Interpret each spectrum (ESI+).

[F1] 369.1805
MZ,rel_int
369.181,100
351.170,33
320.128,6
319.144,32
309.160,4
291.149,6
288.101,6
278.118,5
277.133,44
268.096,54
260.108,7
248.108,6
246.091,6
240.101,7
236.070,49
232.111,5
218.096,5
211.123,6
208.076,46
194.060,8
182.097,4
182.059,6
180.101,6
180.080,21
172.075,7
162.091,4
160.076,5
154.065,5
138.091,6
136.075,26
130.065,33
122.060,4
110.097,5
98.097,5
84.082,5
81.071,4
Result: Ion C21H25N2O4+, likely [M+H]+ of C21H24N2O4; structure open. Estimated probability 0.98. Retention 2.9 min.
Annotated peaks: 369.181 = C21H25N2O4+ precursor | 351.170 = C21H23N2O3+ (loss of H2O) | 320.128 = C20H18NO3+ (loss of CH7NO) | 319.144 = C20H19N2O2+ (loss of CH6O2) | 309.160 = C19H21N2O2+ (loss of C2H4O2) | 291.149 = C19H19N2O+ (loss of C2H6O3) | 278.118 = C18H16NO2+ (loss of C3H9NO2) | 277.133 = C18H17N2O+ (loss of C3H8O3) | 268.096 = C16H14NO3+ (loss of C5H11NO) | 260.108 = C18H14NO+ (loss of C3H11NO3) | 248.108 = C17H14NO+ (loss of C4H11NO3) | 246.091 = C14H14O4+• | 236.070 = C15H10NO2+ (loss of C6H15NO2) | 218.096 = C16H12N+ (loss of C5H13NO4) | 211.123 = C14H15N2+ (loss of C7H10O4) | 208.076 = C14H10NO+ (loss of C7H15NO3) | 194.060 = C13H8NO+ (loss of C8H17NO3) | 182.097 = C13H12N+ (loss of C8H13NO4) | 182.059 = C9H10O4+• | 180.080 = C13H10N+ (loss of C8H15NO4) | 172.075 = C11H10NO+ (loss of C10H15NO3) | 162.091 = C10H12NO+ | 160.076 = C10H10NO+ | 154.065 = C11H8N+ | 138.091 = C8H12NO+ | 136.075 = C8H10NO+ | 130.065 = C9H8N+ | 122.060 = C7H8NO+ | 110.097 = C7H12N+ | 98.097 = C6H12N+ | 84.082 = C5H10N+ | 81.071 = C6H9+
Structure candidates for C21H24N2O4 [M+H]+, most likely first: CC=C1CN(C)C2C(O)c3c([nH]c4ccccc34)C(=O)CC1C2C(=O)OC (in silico) (0.13) | something else (0.87)

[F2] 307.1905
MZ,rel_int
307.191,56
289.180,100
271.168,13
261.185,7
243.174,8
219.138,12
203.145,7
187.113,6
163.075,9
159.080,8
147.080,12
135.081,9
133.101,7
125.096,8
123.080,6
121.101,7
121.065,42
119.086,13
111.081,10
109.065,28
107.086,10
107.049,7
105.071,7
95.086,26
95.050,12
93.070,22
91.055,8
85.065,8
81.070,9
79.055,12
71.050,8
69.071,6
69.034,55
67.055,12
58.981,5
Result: Ion C18H27O4+, likely [M+H]+ of C18H26O4; structure open. Estimated probability 0.82. Retention 3.2 min.
Annotated peaks: 307.191 = C18H27O4+ precursor | 289.180 = C18H25O3+ (loss of H2O) | 261.185 = C17H25O2+ (loss of CH2O2) | 243.174 = C17H23O+ (loss of CH2O2 + H2O) | 219.138 = C14H19O2+ (loss of C4H8O2) | 203.145 = C14H19O+ (loss of C4H8O3) | 187.113 = C13H15O+ (loss of C5H12O3) | 163.075 = C10H11O2+ (loss of C8H16O2) | 159.080 = C11H11O+ (loss of C7H16O3) | 147.080 = C10H11O+ (loss of C8H16O3) | 135.081 = C9H11O+ (loss of C9H16O3) | 133.101 = C10H13+ (loss of C8H14O4) | 125.096 = C8H13O+ (loss of C10H14O3) | 123.080 = C8H11O+ (loss of C10H16O3) | 121.065 = C8H9O+ (loss of C10H18O3) | 119.086 = C9H11+ (loss of C9H16O4) | 111.081 = C7H11O+ (loss of C11H16O3) | 109.065 = C7H9O+ (loss of C11H18O3) | 107.086 = C8H11+ | 107.049 = C7H7O+ | 105.071 = C8H9+ | 95.086 = C7H11+ | 95.050 = C6H7O+ | 93.070 = C7H9+ | 91.055 = C7H7+ | 85.065 = C5H9O+ | 81.070 = C6H9+ | 79.055 = C6H7+ | 71.050 = C4H7O+ | 69.071 = C5H9+ | 69.034 = C4H5O+ | 67.055 = C5H7+

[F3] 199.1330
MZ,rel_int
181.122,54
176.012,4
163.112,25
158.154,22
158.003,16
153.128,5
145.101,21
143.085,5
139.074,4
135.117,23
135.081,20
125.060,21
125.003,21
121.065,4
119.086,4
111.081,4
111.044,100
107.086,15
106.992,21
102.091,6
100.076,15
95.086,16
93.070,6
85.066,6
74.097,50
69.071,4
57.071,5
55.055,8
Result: Ion C11H19O3+, likely [M+H]+ of C11H18O3; structure open. Estimated probability 0.94. Retention 3.1 min.
Annotated peaks: 181.122 = C11H17O2+ (loss of H2O) | 163.112 = C11H15O+ (loss of 2 H2O) | 153.128 = C10H17O+ (loss of CH2O2) | 145.101 = C11H13+ (loss of 3 H2O) | 135.117 = C10H15+ (loss of CH2O2 + H2O) | 135.081 = C9H11O+ (loss of C2H8O2) | 125.060 = C7H9O2+ (loss of C4H10O) | 121.065 = C8H9O+ (loss of C3H10O2) | 119.086 = C9H11+ (loss of C2H8O3) | 111.081 = C7H11O+ (loss of C4H8O2) | 111.044 = C6H7O2+ (loss of C5H12O) | 107.086 = C8H11+ (loss of C3H8O3) | 95.086 = C7H11+ (loss of C4H8O3) | 93.070 = C7H9+ (loss of C4H10O3) | 85.066 = C5H9O+ (loss of C6H10O2) | 69.071 = C5H9+ (loss of C6H10O3) | 57.071 = C4H9+ (loss of C7H10O3) | 55.055 = C4H7+ (loss of C7H12O3)

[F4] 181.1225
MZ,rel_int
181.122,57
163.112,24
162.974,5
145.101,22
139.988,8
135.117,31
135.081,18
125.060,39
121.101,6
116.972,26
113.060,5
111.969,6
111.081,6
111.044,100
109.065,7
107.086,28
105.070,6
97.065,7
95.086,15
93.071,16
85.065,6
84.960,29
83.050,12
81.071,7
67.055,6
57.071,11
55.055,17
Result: Ion formula C11H17O2+; adduct and structure open. Estimated probability 1.00. Retention 3.1 min.
Annotated peaks: 181.122 = C11H17O2+ precursor | 163.112 = C11H15O+ (loss of H2O) | 145.101 = C11H13+ (loss of 2 H2O) | 135.117 = C10H15+ (loss of CH2O2) | 135.081 = C9H11O+ (loss of C2H6O) | 125.060 = C7H9O2+ (loss of C4H8) | 113.060 = C6H9O2+ (loss of C5H8) | 111.081 = C7H11O+ (loss of C4H6O) | 111.044 = C6H7O2+ (loss of C5H10) | 109.065 = C7H9O+ (loss of C4H8O) | 107.086 = C8H11+ (loss of C3H6O2) | 105.070 = C8H9+ (loss of C3H8O2) | 97.065 = C6H9O+ (loss of C5H8O) | 95.086 = C7H11+ (loss of C4H6O2) | 93.071 = C7H9+ (loss of C4H8O2) | 85.065 = C5H9O+ (loss of C6H8O) | 83.050 = C5H7O+ (loss of C6H10O) | 81.071 = C6H9+ (loss of C5H8O2) | 67.055 = C5H7+ (loss of C6H10O2) | 57.071 = C4H9+ (loss of C7H8O2) | 55.055 = C4H7+ (loss of C7H10O2)

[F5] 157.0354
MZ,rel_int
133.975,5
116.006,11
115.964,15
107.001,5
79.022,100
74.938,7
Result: Ion formula C4H13O2S2+; adduct and structure open. Estimated probability 0.99. Retention 3.1 min.
Annotated peaks: 79.022 = C2H7OS+ (loss of C2H6OS)

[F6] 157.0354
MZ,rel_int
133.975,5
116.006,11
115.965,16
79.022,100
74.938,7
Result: Ion formula C4H13O2S2+; adduct and structure open. Estimated probability 0.99. Retention 3.2 min.
Annotated peaks: 79.022 = C2H7OS+ (loss of C2H6OS)

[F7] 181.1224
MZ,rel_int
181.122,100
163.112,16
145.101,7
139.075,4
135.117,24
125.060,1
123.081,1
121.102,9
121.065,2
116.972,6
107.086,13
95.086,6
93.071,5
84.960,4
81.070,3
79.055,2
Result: Neutral formula C11H16O2 ([M+H]+); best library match Dihydroactinidiolide, SMILES CC1(C)CCCC2(C)OC(=O)C=C12. No standard was run, so an isomer is possible. Retention 2.9 min.
Annotated peaks: 181.122 = C11H17O2+ precursor | 163.112 = C11H15O+ (loss of H2O) | 145.101 = C11H13+ (loss of 2 H2O) | 139.075 = C8H11O2+ (loss of C3H6) | 135.117 = C10H15+ (loss of CH2O2) | 125.060 = C7H9O2+ (loss of C4H8) | 123.081 = C8H11O+ (loss of C3H6O) | 121.065 = C8H9O+ (loss of C3H8O) | 107.086 = C8H11+ (loss of C3H6O2) | 95.086 = C7H11+ (loss of C4H6O2) | 93.071 = C7H9+ (loss of C4H8O2) | 81.070 = C6H9+ (loss of C5H8O2) | 79.055 = C6H7+ (loss of C5H10O2)

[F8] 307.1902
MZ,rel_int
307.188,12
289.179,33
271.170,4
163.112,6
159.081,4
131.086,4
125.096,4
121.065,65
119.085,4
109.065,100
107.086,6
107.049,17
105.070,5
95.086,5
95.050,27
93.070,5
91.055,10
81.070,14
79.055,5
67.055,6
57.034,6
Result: Ion formula C18H27O4+; adduct and structure open. Estimated probability 1.00. Retention 3.0 min.
Annotated peaks: 307.188 = C18H27O4+ precursor | 289.179 = C18H25O3+ (loss of H2O) | 271.170 = C18H23O2+ (loss of 2 H2O) | 163.112 = C11H15O+ (loss of C7H12O3) | 159.081 = C11H11O+ (loss of C7H16O3) | 131.086 = C10H11+ (loss of C8H16O4) | 125.096 = C8H13O+ (loss of C10H14O3) | 121.065 = C8H9O+ (loss of C10H18O3) | 119.085 = C9H11+ (loss of C9H16O4) | 109.065 = C7H9O+ (loss of C11H18O3) | 107.086 = C8H11+ | 107.049 = C7H7O+ | 105.070 = C8H9+ | 95.086 = C7H11+ | 95.050 = C6H7O+ | 93.070 = C7H9+ | 91.055 = C7H7+ | 81.070 = C6H9+ | 79.055 = C6H7+ | 67.055 = C5H7+ | 57.034 = C3H5O+

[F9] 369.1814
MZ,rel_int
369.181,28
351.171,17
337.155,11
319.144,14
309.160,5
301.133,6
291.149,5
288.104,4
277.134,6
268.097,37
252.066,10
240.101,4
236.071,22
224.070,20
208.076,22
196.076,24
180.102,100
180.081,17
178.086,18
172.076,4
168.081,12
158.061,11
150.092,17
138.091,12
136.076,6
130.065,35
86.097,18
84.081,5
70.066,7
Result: Ion C21H25N2O4+, likely [M+H]+ of C21H24N2O4; structure open. Estimated probability 0.98. Retention 3.3 min.
Annotated peaks: 369.181 = C21H25N2O4+ precursor | 351.171 = C21H23N2O3+ (loss of H2O) | 337.155 = C20H21N2O3+ (loss of CH4O) | 319.144 = C20H19N2O2+ (loss of CH6O2) | 309.160 = C19H21N2O2+ (loss of C2H4O2) | 301.133 = C20H17N2O+ (loss of CH8O3) | 291.149 = C19H19N2O+ (loss of C2H6O3) | 288.104 = C19H14NO2+ (loss of C2H11NO2) | 277.134 = C18H17N2O+ (loss of C3H8O3) | 268.097 = C16H14NO3+ (loss of C5H11NO) | 252.066 = C15H10NO3+ (loss of C6H15NO) | 236.071 = C15H10NO2+ (loss of C6H15NO2) | 224.070 = C14H10NO2+ (loss of C7H15NO2) | 208.076 = C14H10NO+ (loss of C7H15NO3) | 196.076 = C13H10NO+ (loss of C8H15NO3) | 180.102 = C10H14NO2+ (loss of C11H11NO2) | 180.081 = C13H10N+ (loss of C8H15NO4) | 178.086 = C10H12NO2+ (loss of C11H13NO2) | 172.076 = C11H10NO+ (loss of C10H15NO3) | 168.081 = C12H10N+ | 158.061 = C10H8NO+ | 150.092 = C9H12NO+ | 138.091 = C8H12NO+ | 136.076 = C8H10NO+ | 130.065 = C9H8N+ | 86.097 = C5H12N+ | 84.081 = C5H10N+ | 70.066 = C4H8N+
Structure candidates for C21H24N2O4 [M+H]+, most likely first: CC=C1CN(C)C2C(O)c3c([nH]c4ccccc34)C(=O)CC1C2C(=O)OC (in silico) (0.14) | CCC1CN(C)C(=O)C2(C(=O)OC)Cc3c([nH]c4ccccc34)C(=O)CC12 (in silico) (0.03) | something else (0.83)

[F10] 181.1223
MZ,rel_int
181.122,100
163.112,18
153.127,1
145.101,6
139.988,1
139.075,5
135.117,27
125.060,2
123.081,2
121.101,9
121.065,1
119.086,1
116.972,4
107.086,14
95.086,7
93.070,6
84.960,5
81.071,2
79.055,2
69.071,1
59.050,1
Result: Putatively Dihydroactinidiolide (C11H16O2, [M+H]+): CC1(C)CCCC2(C)OC(=O)C=C12. Compound class: Organoheterocyclic compounds > Benzofurans. Retention 2.9 min.
Annotated peaks: 181.122 = C11H17O2+ precursor | 163.112 = C11H15O+ (loss of H2O) | 153.127 = C10H17O+ (loss of CO) | 145.101 = C11H13+ (loss of 2 H2O) | 139.075 = C8H11O2+ (loss of C3H6) | 135.117 = C10H15+ (loss of CH2O2) | 125.060 = C7H9O2+ (loss of C4H8) | 123.081 = C8H11O+ (loss of C3H6O) | 121.065 = C8H9O+ (loss of C3H8O) | 119.086 = C9H11+ (loss of C2H6O2) | 107.086 = C8H11+ (loss of C3H6O2) | 95.086 = C7H11+ (loss of C4H6O2) | 93.070 = C7H9+ (loss of C4H8O2) | 81.071 = C6H9+ (loss of C5H8O2) | 79.055 = C6H7+ (loss of C5H10O2) | 69.071 = C5H9+ (loss of C6H8O2) | 59.050 = C3H7O+ (loss of C8H10O)

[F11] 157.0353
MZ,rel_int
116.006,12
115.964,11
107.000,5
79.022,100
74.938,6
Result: Ion formula C4H13O2S2+; adduct and structure open. Estimated probability 0.99. Retention 2.9 min.
Annotated peaks: 79.022 = C2H7OS+ (loss of C2H6OS)

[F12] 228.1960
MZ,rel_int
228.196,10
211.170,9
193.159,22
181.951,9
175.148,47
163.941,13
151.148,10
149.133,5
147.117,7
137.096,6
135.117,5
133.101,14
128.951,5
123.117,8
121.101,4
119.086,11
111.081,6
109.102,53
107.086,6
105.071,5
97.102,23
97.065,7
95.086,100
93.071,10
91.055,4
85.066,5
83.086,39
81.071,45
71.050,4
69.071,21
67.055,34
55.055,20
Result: Ion formula C13H26NO2+; adduct and structure open. Class: Fatty Acyls. Estimated probability 1.00. Retention 3.1 min.
Annotated peaks: 228.196 = C13H26NO2+ precursor | 211.170 = C13H23O2+ (loss of NH3) | 193.159 = C13H21O+ (loss of H2O + NH3) | 175.148 = C13H19+ (loss of 2 H2O + NH3) | 151.148 = C11H19+ (loss of C2H7NO2) | 149.133 = C11H17+ (loss of C2H9NO2) | 147.117 = C11H15+ (loss of C2H11NO2) | 135.117 = C10H15+ (loss of C3H11NO2) | 133.101 = C10H13+ (loss of C3H13NO2) | 123.117 = C9H15+ (loss of C4H11NO2) | 119.086 = C9H11+ (loss of C4H15NO2) | 111.081 = C7H11O+ (loss of C6H15NO) | 109.102 = C8H13+ (loss of C5H13NO2) | 107.086 = C8H11+ (loss of C5H15NO2) | 105.071 = C8H9+ (loss of C5H17NO2) | 97.102 = C7H13+ (loss of C6H13NO2) | 97.065 = C6H9O+ (loss of C7H17NO) | 95.086 = C7H11+ (loss of C6H15NO2) | 93.071 = C7H9+ (loss of C6H17NO2) | 91.055 = C7H7+ (loss of C6H19NO2) | 85.066 = C5H9O+ (loss of C8H17NO) | 83.086 = C6H11+ (loss of C7H15NO2) | 81.071 = C6H9+ (loss of C7H17NO2) | 71.050 = C4H7O+ (loss of C9H19NO) | 69.071 = C5H9+ (loss of C8H17NO2) | 67.055 = C5H7+ (loss of C8H19NO2) | 55.055 = C4H7+ (loss of C9H19NO2)

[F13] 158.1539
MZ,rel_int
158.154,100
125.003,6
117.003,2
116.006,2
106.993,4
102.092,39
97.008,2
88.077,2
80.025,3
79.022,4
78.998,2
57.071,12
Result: Ion C9H20NO+, likely [M+H]+ of C9H19NO; structure open. Estimated probability 0.93. Retention 3.1 min.
Annotated peaks: 158.154 = C9H20NO+ precursor | 102.092 = C5H12NO+ (loss of C4H8) | 88.077 = C4H10NO+ (loss of C5H10) | 57.071 = C4H9+ (loss of C5H11NO)

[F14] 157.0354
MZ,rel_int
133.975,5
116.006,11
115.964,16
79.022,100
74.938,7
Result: Ion formula C4H13O2S2+; adduct and structure open. Estimated probability 0.99. Retention 3.2 min.
Annotated peaks: 79.022 = C2H7OS+ (loss of C2H6OS)

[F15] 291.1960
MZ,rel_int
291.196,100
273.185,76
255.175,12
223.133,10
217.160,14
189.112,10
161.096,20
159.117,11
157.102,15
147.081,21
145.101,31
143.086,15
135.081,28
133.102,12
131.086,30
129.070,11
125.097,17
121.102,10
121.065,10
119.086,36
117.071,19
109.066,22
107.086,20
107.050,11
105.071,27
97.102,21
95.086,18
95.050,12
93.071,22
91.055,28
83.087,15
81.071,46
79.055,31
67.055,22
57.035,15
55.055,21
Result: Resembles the [M+H-2H2O]+ spectrum of FA 18:2;O3 (m/z 293.2111); the precursor differs by -H2. That gives C18H27O3+. The formula is firmer than the structure. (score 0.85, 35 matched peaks). Retention 3.2 min.
Annotated peaks: 291.196 = C18H27O3+ precursor | 273.185 = C18H25O2+ (loss of H2O) | 255.175 = C18H23O+ (loss of 2 H2O) | 161.096 = C11H13O+ (loss of C7H14O2) | 159.117 = C12H15+ (loss of C6H12O3) | 157.102 = C12H13+ (loss of C6H14O3) | 147.081 = C10H11O+ (loss of C8H16O2) | 145.101 = C11H13+ (loss of C7H14O3) | 143.086 = C11H11+ (loss of C7H16O3) | 135.081 = C9H11O+ (loss of C9H16O2) | 133.102 = C10H13+ (loss of C8H14O3) | 131.086 = C10H11+ (loss of C8H16O3) | 129.070 = C10H9+ (loss of C8H18O3) | 125.097 = C8H13O+ (loss of C10H14O2) | 121.065 = C8H9O+ (loss of C10H18O2) | 119.086 = C9H11+ (loss of C9H16O3) | 117.071 = C9H9+ (loss of C9H18O3) | 109.066 = C7H9O+ (loss of C11H18O2) | 107.086 = C8H11+ (loss of C10H16O3) | 107.050 = C7H7O+ (loss of C11H20O2) | 105.071 = C8H9+ (loss of C10H18O3) | 97.102 = C7H13+ (loss of C11H14O3) | 95.086 = C7H11+ (loss of C11H16O3) | 95.050 = C6H7O+ (loss of C12H20O2) | 93.071 = C7H9+ (loss of C11H18O3) | 91.055 = C7H7+ | 83.087 = C6H11+ | 81.071 = C6H9+ | 79.055 = C6H7+ | 67.055 = C5H7+ | 55.055 = C4H7+

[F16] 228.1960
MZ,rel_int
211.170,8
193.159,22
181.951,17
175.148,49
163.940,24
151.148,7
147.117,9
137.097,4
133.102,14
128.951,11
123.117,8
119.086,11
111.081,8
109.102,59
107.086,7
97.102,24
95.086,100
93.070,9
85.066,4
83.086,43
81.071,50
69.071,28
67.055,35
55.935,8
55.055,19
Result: Ion formula C13H26NO2+; adduct and structure open. Estimated probability 1.00. Retention 3.1 min.
Annotated peaks: 211.170 = C13H23O2+ (loss of NH3) | 193.159 = C13H21O+ (loss of H2O + NH3) | 175.148 = C13H19+ (loss of 2 H2O + NH3) | 151.148 = C11H19+ (loss of C2H7NO2) | 147.117 = C11H15+ (loss of C2H11NO2) | 133.102 = C10H13+ (loss of C3H13NO2) | 123.117 = C9H15+ (loss of C4H11NO2) | 119.086 = C9H11+ (loss of C4H15NO2) | 111.081 = C7H11O+ (loss of C6H15NO) | 109.102 = C8H13+ (loss of C5H13NO2) | 107.086 = C8H11+ (loss of C5H15NO2) | 97.102 = C7H13+ (loss of C6H13NO2) | 95.086 = C7H11+ (loss of C6H15NO2) | 93.070 = C7H9+ (loss of C6H17NO2) | 85.066 = C5H9O+ (loss of C8H17NO) | 83.086 = C6H11+ (loss of C7H15NO2) | 81.071 = C6H9+ (loss of C7H17NO2) | 69.071 = C5H9+ (loss of C8H17NO2) | 67.055 = C5H7+ (loss of C8H19NO2) | 55.055 = C4H7+ (loss of C9H19NO2)

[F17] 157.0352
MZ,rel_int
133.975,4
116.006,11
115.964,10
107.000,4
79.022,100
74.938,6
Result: Ion formula C4H13O2S2+; adduct and structure open. Estimated probability 0.99. Retention 2.9 min.
Annotated peaks: 79.022 = C2H7OS+ (loss of C2H6OS)

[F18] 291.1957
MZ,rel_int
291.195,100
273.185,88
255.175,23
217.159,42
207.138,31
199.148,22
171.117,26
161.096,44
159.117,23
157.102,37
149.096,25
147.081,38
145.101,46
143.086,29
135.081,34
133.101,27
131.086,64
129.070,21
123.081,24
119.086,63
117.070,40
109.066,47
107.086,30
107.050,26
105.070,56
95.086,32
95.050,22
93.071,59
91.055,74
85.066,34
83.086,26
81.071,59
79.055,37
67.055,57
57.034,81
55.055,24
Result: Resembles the [M+H-2H2O]+ spectrum of FA 18:2;O3 (m/z 293.2111); the precursor differs by -H2. Ion formula C18H27O3+. Treat the relationship as a lead only. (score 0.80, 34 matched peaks). Retention 3.2 min.
Annotated peaks: 291.195 = C18H27O3+ precursor | 273.185 = C18H25O2+ (loss of H2O) | 255.175 = C18H23O+ (loss of 2 H2O) | 171.117 = C13H15+ (loss of C5H12O3) | 161.096 = C11H13O+ (loss of C7H14O2) | 159.117 = C12H15+ (loss of C6H12O3) | 157.102 = C12H13+ (loss of C6H14O3) | 149.096 = C10H13O+ (loss of C8H14O2) | 147.081 = C10H11O+ (loss of C8H16O2) | 145.101 = C11H13+ (loss of C7H14O3) | 143.086 = C11H11+ (loss of C7H16O3) | 135.081 = C9H11O+ (loss of C9H16O2) | 133.101 = C10H13+ (loss of C8H14O3) | 131.086 = C10H11+ (loss of C8H16O3) | 129.070 = C10H9+ (loss of C8H18O3) | 123.081 = C8H11O+ (loss of C10H16O2) | 119.086 = C9H11+ (loss of C9H16O3) | 117.070 = C9H9+ (loss of C9H18O3) | 109.066 = C7H9O+ (loss of C11H18O2) | 107.086 = C8H11+ (loss of C10H16O3) | 107.050 = C7H7O+ (loss of C11H20O2) | 105.070 = C8H9+ (loss of C10H18O3) | 95.086 = C7H11+ (loss of C11H16O3) | 95.050 = C6H7O+ (loss of C12H20O2) | 93.071 = C7H9+ (loss of C11H18O3) | 91.055 = C7H7+ | 83.086 = C6H11+ | 81.071 = C6H9+ | 79.055 = C6H7+ | 67.055 = C5H7+ | 55.055 = C4H7+

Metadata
Organism: Tabernaemontana coffeoides
Acquired on: Q Exactive
Preparation in this study: Leaves extracted with 100% ethyl acetate, C18 solid phase extraction, reverse phase C18 LC-MS on Q Exactive, positive electrospray ionization.
This injection: extract: ethyl acetate (100%); method: Q Exactive, reverse phase C18, ESI positive; material: leaves
Study: sdiv ecometabolomics toydataset
Repository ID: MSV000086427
